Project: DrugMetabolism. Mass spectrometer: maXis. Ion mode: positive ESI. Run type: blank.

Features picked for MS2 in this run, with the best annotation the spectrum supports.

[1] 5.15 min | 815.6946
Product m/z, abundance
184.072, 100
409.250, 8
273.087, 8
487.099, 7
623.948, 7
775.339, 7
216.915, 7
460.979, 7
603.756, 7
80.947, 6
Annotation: Fragments are those of a sphingomyelin. Mass fits SM 42:1;O2, C47H95N2O6P, as [M+H]+.
Peak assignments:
  184.072 C5H15NO4P+

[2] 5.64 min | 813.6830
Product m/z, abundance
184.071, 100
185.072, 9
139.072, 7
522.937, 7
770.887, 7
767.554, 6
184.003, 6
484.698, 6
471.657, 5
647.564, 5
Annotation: Lipid: SM 42:2;O2 (C47H93N2O6P, [M+H]+). Only the total of carbons and double bonds is known.
Peak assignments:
  184.071 C5H15NO4P+

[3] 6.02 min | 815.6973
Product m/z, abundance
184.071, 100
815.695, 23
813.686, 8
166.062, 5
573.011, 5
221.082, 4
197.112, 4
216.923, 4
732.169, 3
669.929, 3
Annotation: Fragments are those of a sphingomyelin. Mass fits SM 42:1;O2, C47H95N2O6P, as [M+H]+.
Peak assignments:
  815.695 C47H96N2O6P+ (precursor)
  184.071 C5H15NO4P+
  166.062 C5H13NO3P+

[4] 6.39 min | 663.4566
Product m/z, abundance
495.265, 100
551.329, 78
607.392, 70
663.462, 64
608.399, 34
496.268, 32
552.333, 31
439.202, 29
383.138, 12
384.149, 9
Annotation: Tentative: Tris(2,4-di-tert-butylphenyl)phosphate (C42H63O4P, [M+H]+), CC(C)(C)c1ccc(OP(=O)(Oc2ccc(C(C)(C)C)cc2C(C)(C)C)Oc2ccc(C(C)(C)C)cc2C(C)(C)C)c(C(C)(C)C)c1, or a close isomer.
Peak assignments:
  607.392 C38H56O4P+ (C4H8 lost)
  551.329 C34H48O4P+
  495.265 C30H40O4P+
  439.202 C26H32O4P+
  383.138 C22H24O4P+

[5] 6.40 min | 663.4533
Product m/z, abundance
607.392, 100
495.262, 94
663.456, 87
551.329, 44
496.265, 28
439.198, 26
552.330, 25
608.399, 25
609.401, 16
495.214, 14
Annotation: Level 3: C42H63O4P | [M+H]+ | Tris(2,4-di-tert-butylphenyl)phosphate or isomer | CC(C)(C)c1ccc(OP(=O)(Oc2ccc(C(C)(C)C)cc2C(C)(C)C)Oc2ccc(C(C)(C)C)cc2C(C)(C)C)c(C(C)(C)C)c1.
Peak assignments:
  663.456 C42H64O4P+ (precursor)
  609.401 C38H58O4P+ (C4H6 lost)
  607.392 C38H56O4P+ (C4H8 lost)
  551.329 C34H48O4P+
